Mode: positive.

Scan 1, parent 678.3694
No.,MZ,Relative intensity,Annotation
1,317.211,999,C20H29O3+
2,129.055,878,C6H9O3+
3,85.029,758,C4H5O2+
4,299.201,742,C20H27O2+
5,271.205,579,C19H27O+
6,147.065,265,C6H11O4+
7,335.839,204,
8,71.050,196,C4H7O+
9,253.194,173,C19H25+
10,164.092,169,C6H14NO4+
11,111.044,135,C6H7O2+
12,326.145,110,C12H24NO9+
13,83.050,103,C5H7O+
14,424.933,74,
15,651.504,64,
16,125.055,63,
17,82.927,57,
18,219.915,56,
Likely formula C32H52O14 ([M+NH4]+, ion C32H56NO14+). Class: Prenol lipids. Confidence 0.91. Observed at 3.7 min.

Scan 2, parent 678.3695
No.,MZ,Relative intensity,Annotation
1,317.211,999,C20H29O3+
2,129.055,769,C6H9O3+
3,299.200,593,C20H27O2+
4,85.029,585,C4H5O2+
5,271.206,510,C19H27O+
6,71.050,262,C4H7O+
7,147.066,235,C6H11O4+
8,83.050,152,C5H7O+
9,335.835,141,
10,253.195,128,C19H25+
11,326.145,100,C12H24NO9+
12,111.044,97,C6H7O2+
13,424.926,74,
14,272.088,68,
15,164.092,59,C6H14NO4+
16,493.530,56,
17,445.259,56,
18,458.673,52,
Likely formula C32H52O14 ([M+NH4]+, ion C32H56NO14+). Confidence 0.92. Observed at 3.8 min.

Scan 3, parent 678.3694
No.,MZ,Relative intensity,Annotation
1,317.211,999,C20H29O3+
2,129.055,970,C6H9O3+
3,271.205,707,C19H27O+
4,85.029,615,C4H5O2+
5,299.200,592,C20H27O2+
6,71.050,257,C4H7O+
7,147.065,251,C6H11O4+
8,335.855,206,
9,253.195,191,C19H25+
10,83.050,131,C5H7O+
11,335.813,119,
12,326.143,117,C12H24NO9+
13,424.980,92,
14,111.044,89,C6H7O2+
15,164.091,89,
16,287.202,85,C19H27O2+
17,292.334,82,
18,637.499,76,
Likely formula C32H52O14 ([M+NH4]+, ion C32H56NO14+). Class: Prenol lipids. Confidence 0.91. Observed at 3.8 min.

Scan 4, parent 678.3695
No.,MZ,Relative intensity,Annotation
1,317.211,999,C20H29O3+
2,299.201,753,C20H27O2+
3,129.055,646,C6H9O3+
4,271.205,533,C19H27O+
5,85.029,426,C4H5O2+
6,335.846,220,
7,253.195,189,C19H25+
8,71.050,149,C4H7O+
9,147.065,148,C6H11O4+
10,111.044,120,C6H7O2+
11,83.050,106,C5H7O+
12,335.807,101,
13,317.177,91,C19H25O4+
14,424.935,82,
15,670.583,66,
16,424.880,66,
17,653.604,65,
18,638.609,65,
Likely formula C32H52O14 ([M+NH4]+, ion C32H56NO14+). Class: Prenol lipids. Confidence 0.90. Observed at 3.8 min.

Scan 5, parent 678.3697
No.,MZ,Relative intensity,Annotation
1,317.211,999,C20H29O3+
2,299.201,721,C20H27O2+
3,129.055,674,C6H9O3+
4,271.206,641,C19H27O+
5,85.029,418,C4H5O2+
6,147.065,208,C6H11O4+
7,83.050,207,C5H7O+
8,253.195,186,C19H25+
9,71.050,129,C4H7O+
10,335.832,128,
11,335.870,109,
12,315.196,74,C20H27O3+
13,549.541,70,
14,424.950,70,
15,335.928,69,
16,287.201,65,C19H27O2+
17,425.012,64,
18,269.188,64,
Likely formula C32H52O14 ([M+NH4]+, ion C32H56NO14+). Class: Prenol lipids. Confidence 0.91. Observed at 3.8 min.

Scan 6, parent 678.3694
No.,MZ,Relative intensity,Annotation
1,317.211,999,C20H29O3+
2,129.055,612,C6H9O3+
3,299.200,600,C20H27O2+
4,271.206,580,C19H27O+
5,85.029,419,C4H5O2+
6,253.194,190,C19H25+
7,335.823,180,
8,71.050,164,C4H7O+
9,83.050,161,C5H7O+
10,147.065,144,C6H11O4+
11,111.044,124,C6H7O2+
12,287.201,86,C19H27O2+
13,315.196,78,C20H27O3+
14,127.040,75,C6H7O3+
15,335.862,72,
16,424.954,66,
17,174.869,62,
18,253.219,53,
Likely formula C32H52O14 ([M+NH4]+, ion C32H56NO14+). Class: Prenol lipids. Confidence 0.91. Observed at 3.8 min.

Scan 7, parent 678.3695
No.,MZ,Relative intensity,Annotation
1,317.211,999,C20H29O3+
2,271.206,692,C19H27O+
3,299.201,556,C20H27O2+
4,129.055,447,C6H9O3+
5,85.029,265,C4H5O2+
6,335.779,190,
7,253.196,155,C19H25+
8,83.050,142,C5H7O+
9,71.050,109,C4H7O+
10,147.065,89,C6H11O4+
11,424.828,85,
12,111.045,67,C6H7O2+
13,548.087,55,
14,424.878,54,
15,138.957,52,
16,315.196,47,C20H27O3+
17,82.921,45,
18,272.025,45,C6H10NO11+
Likely formula C32H52O14 ([M+NH4]+, ion C32H56NO14+). Class: Prenol lipids. Confidence 0.91. Observed at 3.8 min.

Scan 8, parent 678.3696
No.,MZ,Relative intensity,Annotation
1,317.211,999,C20H29O3+
2,271.205,776,C19H27O+
3,299.201,574,C20H27O2+
4,129.055,549,C6H9O3+
5,85.029,300,C4H5O2+
6,83.050,179,C5H7O+
7,253.195,170,C19H25+
8,335.809,120,
9,71.050,112,C4H7O+
10,147.065,111,C6H11O4+
11,111.044,87,C6H7O2+
12,164.092,82,C6H14NO4+
13,335.848,80,
14,82.925,63,
15,315.196,56,C20H27O3+
16,372.733,53,
17,287.200,52,C19H27O2+
18,272.085,51,
Likely formula C32H52O14 ([M+NH4]+, ion C32H56NO14+). Class: Prenol lipids. Confidence 0.92. Observed at 3.8 min.

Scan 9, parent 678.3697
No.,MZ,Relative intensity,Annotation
1,317.211,999,C20H29O3+
2,271.205,817,C19H27O+
3,299.200,647,C20H27O2+
4,129.055,565,C6H9O3+
5,85.029,329,C4H5O2+
6,253.195,188,C19H25+
7,83.050,167,C5H7O+
8,71.050,93,C4H7O+
9,147.065,90,C6H11O4+
10,315.195,66,C20H27O3+
11,445.260,64,
12,111.045,59,C6H7O2+
13,483.258,50,C25H39O9+
14,190.202,50,
15,287.200,49,C19H27O2+
16,129.028,39,
17,82.099,35,
Likely formula C32H52O14 ([M+NH4]+, ion C32H56NO14+). Class: Prenol lipids. Confidence 0.93. Observed at 3.8 min.

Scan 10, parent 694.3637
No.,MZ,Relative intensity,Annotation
1,315.195,999,C20H27O3+
2,269.190,428,C19H25O+
3,333.205,255,C20H29O4+
4,297.185,190,C20H25O2+
5,85.029,155,C4H5O2+
6,287.201,146,C19H27O2+
7,129.055,139,C6H9O3+
8,251.178,77,
9,147.065,61,C6H11O4+
10,271.205,43,C19H27O+
11,71.050,43,C4H7O+
12,111.044,38,
13,317.212,35,
14,443.243,34,
15,83.050,34,
16,289.180,33,
17,331.191,31,
Likely formula C32H52O15 ([M+NH4]+, ion C32H56NO15+). Class: Prenol lipids. Confidence 0.97. Observed at 3.9 min.

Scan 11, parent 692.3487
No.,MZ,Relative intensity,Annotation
1,331.190,999,C20H27O4+
2,313.179,190,C20H25O3+
3,349.201,130,C20H29O5+
4,129.055,70,C6H9O3+
5,285.185,58,C19H25O2+
6,267.174,43,C19H23O+
7,477.249,34,
Likely formula C32H50O15 ([M+NH4]+, ion C32H54NO15+). Class: Prenol lipids. Confidence 0.96. Observed at 3.9 min.

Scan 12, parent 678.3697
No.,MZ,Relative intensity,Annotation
1,317.211,999,C20H29O3+
2,271.205,797,C19H27O+
3,299.200,693,C20H27O2+
4,129.055,554,C6H9O3+
5,85.029,324,C4H5O2+
6,253.195,215,C19H25+
7,83.050,168,C5H7O+
8,71.050,112,C4H7O+
9,315.195,89,C20H27O3+
10,147.065,78,C6H11O4+
11,111.044,64,C6H7O2+
12,445.261,60,
13,287.201,49,C19H27O2+
14,297.187,34,
15,164.091,33,
16,225.164,30,
Likely formula C32H52O14 ([M+NH4]+, ion C32H56NO14+). Class: Prenol lipids. Confidence 0.93. Observed at 3.9 min.

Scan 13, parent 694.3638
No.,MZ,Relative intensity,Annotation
1,315.195,999,C20H27O3+
2,269.190,325,C19H25O+
3,333.204,240,
4,297.186,231,C20H25O2+
5,287.201,174,C19H27O2+
6,335.819,149,
7,85.029,125,C4H5O2+
8,129.055,110,C6H9O3+
9,335.778,98,
10,71.050,55,C4H7O+
11,251.179,54,C19H23+
12,224.891,50,
13,285.183,45,
14,82.929,43,
15,128.849,39,
16,130.845,38,
Likely formula C32H52O15 ([M+NH4]+, ion C32H56NO15+). Class: Prenol lipids. Confidence 0.95. Observed at 3.9 min.

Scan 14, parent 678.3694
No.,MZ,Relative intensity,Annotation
1,317.211,999,C20H29O3+
2,271.205,634,C19H27O+
3,299.200,634,C20H27O2+
4,129.055,569,C6H9O3+
5,85.029,302,C4H5O2+
6,253.195,188,C19H25+
7,83.050,144,C5H7O+
8,147.065,115,C6H11O4+
9,111.044,105,C6H7O2+
10,71.050,95,C4H7O+
11,315.196,57,C20H27O3+
12,164.092,55,C6H14NO4+
13,287.199,47,C19H27O2+
14,427.248,43,
15,445.257,39,
16,326.145,35,
17,269.190,32,
Likely formula C32H52O14 ([M+NH4]+, ion C32H56NO14+). Class: Prenol lipids. Confidence 0.93. Observed at 3.9 min.

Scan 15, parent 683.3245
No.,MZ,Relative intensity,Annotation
1,331.100,999,C12H20NaO9+
2,683.324,897,C32H52NaO14+ precursor
3,375.213,110,C20H32NaO5+
4,335.814,77,
5,185.042,39,
Likely formula C32H52O14 ([M+Na]+, ion C32H52NaO14+). Confidence 0.95. Observed at 3.9 min.

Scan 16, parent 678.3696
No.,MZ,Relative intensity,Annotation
1,317.211,999,C20H29O3+
2,129.055,809,C6H9O3+
3,299.200,689,C20H27O2+
4,271.205,675,C19H27O+
5,85.029,511,C4H5O2+
6,71.050,205,C4H7O+
7,147.065,191,C6H11O4+
8,83.050,172,C5H7O+
9,253.195,167,C19H25+
10,111.044,82,C6H7O2+
11,315.196,64,C20H27O3+
12,164.091,57,C6H14NO4+
13,326.145,50,C12H24NO9+
14,287.200,50,C19H27O2+
15,281.190,41,C20H25O+
16,180.086,35,
17,75.045,35,
Likely formula C32H52O14 ([M+NH4]+, ion C32H56NO14+). Class: Prenol lipids. Confidence 0.93. Observed at 3.9 min.

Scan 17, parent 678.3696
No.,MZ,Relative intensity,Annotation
1,317.211,999,C20H29O3+
2,129.055,945,C6H9O3+
3,85.029,832,C4H5O2+
4,299.200,709,C20H27O2+
5,271.205,465,C19H27O+
6,147.065,337,C6H11O4+
7,71.050,330,C4H7O+
8,83.050,173,C5H7O+
9,253.195,161,C19H25+
10,164.092,140,C6H14NO4+
11,111.044,111,C6H7O2+
12,326.145,79,C12H24NO9+
13,127.039,55,C6H7O3+
14,75.045,54,C3H7O2+
15,445.257,47,
16,145.049,47,C6H9O4+
17,180.087,46,C6H14NO5+
18,315.195,42,C20H27O3+
Likely formula C32H52O14 ([M+NH4]+, ion C32H56NO14+). Class: Prenol lipids. Confidence 0.92. Observed at 3.9 min.

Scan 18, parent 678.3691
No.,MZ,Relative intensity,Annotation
1,317.211,999,C20H29O3+
2,129.055,750,C6H9O3+
3,299.200,633,C20H27O2+
4,271.205,556,C19H27O+
5,85.029,548,C4H5O2+
6,147.065,225,C6H11O4+
7,71.050,204,C4H7O+
8,253.195,170,C19H25+
9,83.050,139,C5H7O+
10,111.044,89,C6H7O2+
11,164.092,70,C6H14NO4+
12,315.196,52,C20H27O3+
13,445.260,45,
14,281.190,43,C20H25O+
15,326.144,41,C12H24NO9+
16,127.039,40,
17,287.200,36,
Likely formula C32H52O14 ([M+NH4]+, ion C32H56NO14+). Class: Prenol lipids. Confidence 0.93. Observed at 3.9 min.

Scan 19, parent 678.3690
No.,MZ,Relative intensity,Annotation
1,317.211,999,C20H29O3+
2,271.205,679,C19H27O+
3,299.200,646,C20H27O2+
4,129.055,568,C6H9O3+
5,85.029,318,C4H5O2+
6,253.195,167,C19H25+
7,83.050,141,C5H7O+
8,71.050,121,C4H7O+
9,147.065,110,C6H11O4+
10,111.044,84,C6H7O2+
11,445.255,75,
12,164.091,53,C6H14NO4+
13,315.196,48,C20H27O3+
14,427.247,43,
15,281.191,42,C20H25O+
Likely formula C32H52O14 ([M+NH4]+, ion C32H56NO14+). Class: Prenol lipids. Confidence 0.93. Observed at 3.9 min.

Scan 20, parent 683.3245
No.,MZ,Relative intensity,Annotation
1,331.100,999,C12H20NaO9+
2,683.325,996,C32H52NaO14+ precursor
3,375.215,177,C20H32NaO5+
4,130.049,50,
5,128.103,44,
6,610.867,42,
7,187.128,40,
8,111.883,40,
9,78.922,35,
Composition C32H52NaO14+; not identified further. Confidence 0.94. Observed at 4.0 min.

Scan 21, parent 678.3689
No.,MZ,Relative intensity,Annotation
1,317.211,999,C20H29O3+
2,271.205,696,C19H27O+
3,299.200,672,C20H27O2+
4,129.055,557,C6H9O3+
5,85.029,298,C4H5O2+
6,253.195,198,C19H25+
7,83.050,114,C5H7O+
8,71.050,112,C4H7O+
9,111.044,107,C6H7O2+
10,147.065,83,C6H11O4+
11,289.216,72,C19H29O2+
12,315.196,69,C20H27O3+
13,273.184,51,C18H25O2+
14,445.256,48,
15,427.247,48,
16,653.933,39,
17,335.218,36,
18,296.209,35,
Likely formula C32H52O14 ([M+NH4]+, ion C32H56NO14+). Class: Prenol lipids. Confidence 0.93. Observed at 4.0 min.

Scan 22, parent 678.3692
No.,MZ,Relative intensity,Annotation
1,317.211,999,C20H29O3+
2,271.206,682,C19H27O+
3,299.200,595,C20H27O2+
4,129.055,551,C6H9O3+
5,85.029,333,C4H5O2+
6,253.195,207,C19H25+
7,83.050,105,C5H7O+
8,71.050,96,C4H7O+
9,147.065,85,C6H11O4+
10,315.195,84,C20H27O3+
11,111.044,66,C6H7O2+
12,445.258,62,
13,269.189,56,C19H25O+
14,475.211,48,
15,289.216,45,C19H29O2+
16,85.034,44,
17,523.782,42,
18,243.139,41,C16H19O2+
Likely formula C32H52O14 ([M+NH4]+, ion C32H56NO14+). Class: Prenol lipids. Confidence 0.92. Observed at 4.0 min.

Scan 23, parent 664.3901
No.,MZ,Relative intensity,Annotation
1,321.242,999,C20H33O3+
2,129.055,539,C6H9O3+
3,85.029,407,C4H5O2+
4,285.221,366,C20H29O+
5,303.232,293,C20H31O2+
6,111.044,274,C6H7O2+
7,147.065,160,C6H11O4+
8,71.050,150,C4H7O+
9,83.050,129,C5H7O+
10,273.220,83,C19H29O+
11,321.280,57,C21H37O2+
12,465.924,53,
13,255.087,53,C12H15O6+
14,122.839,50,
15,206.173,47,
16,113.050,47,
17,104.934,43,
18,65.941,37,
Likely formula C32H54O13 ([M+NH4]+, ion C32H58NO13+). Class: Prenol lipids. Confidence 0.98. Observed at 4.0 min.

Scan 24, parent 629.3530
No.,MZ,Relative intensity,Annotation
1,321.242,999,C20H33O3+
2,85.029,418,C4H5O2+
3,129.055,338,C6H9O3+
4,111.044,253,C6H7O2+
5,303.232,199,C20H31O2+
6,273.221,178,C19H29O+
7,83.050,176,C5H7O+
8,147.065,167,C6H11O4+
9,335.813,158,
10,285.222,130,C20H29O+
11,335.775,89,
12,71.050,87,C4H7O+
13,255.088,73,C12H15O6+
14,224.878,73,
15,75.045,62,C3H7O2+
16,409.262,61,
17,335.869,57,
18,548.894,57,
Likely formula C32H52O12 ([M+H]+, ion C32H53O12+). Class: Prenol lipids. Confidence 0.95. Observed at 4.0 min.

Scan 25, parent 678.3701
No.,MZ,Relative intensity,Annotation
1,317.211,999,C20H29O3+
2,271.206,574,C19H27O+
3,299.200,514,C20H27O2+
4,129.055,478,C6H9O3+
5,85.029,307,C4H5O2+
6,315.195,133,C20H27O3+
7,334.209,111,
8,111.044,107,C6H7O2+
9,253.194,102,C19H25+
10,147.065,98,C6H11O4+
11,316.198,91,
12,270.193,84,
13,71.050,83,C4H7O+
14,333.207,79,C20H29O4+
15,83.050,72,C5H7O+
16,259.171,70,
17,297.184,63,C20H25O2+
18,303.110,60,
Likely formula C32H52O14 ([M+NH4]+, ion C32H56NO14+). Class: Prenol lipids. Confidence 0.91. Observed at 4.0 min.

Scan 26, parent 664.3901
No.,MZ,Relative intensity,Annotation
1,321.243,999,C20H33O3+
2,129.055,659,C6H9O3+
3,85.029,546,C4H5O2+
4,285.221,405,C20H29O+
5,303.231,311,C20H31O2+
6,111.044,277,C6H7O2+
7,147.065,256,C6H11O4+
8,83.050,208,C5H7O+
9,71.050,173,C4H7O+
10,335.797,151,
11,273.221,117,C19H29O+
12,335.838,78,
13,431.283,73,
14,255.088,70,
15,267.210,59,C20H27+
16,203.142,59,C14H19O+
17,127.039,56,C6H7O3+
18,378.347,56,
Likely formula C32H54O13 ([M+NH4]+, ion C32H58NO13+). Confidence 0.97. Observed at 4.0 min.

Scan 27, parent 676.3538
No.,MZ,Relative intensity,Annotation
1,333.206,999,C20H29O4+
2,315.195,881,C20H27O3+
3,269.190,527,C19H25O+
4,287.200,428,C19H27O2+
5,297.184,190,C20H25O2+
6,85.029,62,C4H5O2+
7,129.055,45,C6H9O3+
8,509.448,41,
9,157.948,39,
10,378.660,32,
11,141.829,31,
12,338.916,31,
Likely formula C32H50O14 ([M+NH4]+, ion C32H54NO14+). Class: Prenol lipids. Confidence 0.99. Observed at 4.0 min.

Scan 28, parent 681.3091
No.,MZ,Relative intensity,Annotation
1,373.198,999,C20H30NaO5+
2,681.310,552,C32H50NaO14+ precursor
3,331.100,323,C12H20NaO9+
4,335.794,76,
5,335.832,70,
6,335.914,57,
7,82.922,57,
8,296.118,41,
9,266.798,36,
Likely formula C32H50O14 ([M+Na]+, ion C32H50NaO14+). Confidence 0.97. Observed at 4.0 min.

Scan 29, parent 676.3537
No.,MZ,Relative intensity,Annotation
1,333.206,999,C20H29O4+
2,315.195,737,C20H27O3+
3,269.190,428,C19H25O+
4,287.201,366,C19H27O2+
5,297.185,190,C20H25O2+
6,333.245,51,
7,251.180,46,C19H23+
8,528.451,35,
9,241.194,34,
10,85.029,31,
11,575.337,31,
Likely formula C32H50O14 ([M+NH4]+, ion C32H54NO14+). Class: Prenol lipids. Confidence 0.98. Observed at 4.0 min.

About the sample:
Source: Stokesia
Mass spectrometer: Orbitrap Fusion
Setting: botanical garden, adult live plants
Material: stem
Data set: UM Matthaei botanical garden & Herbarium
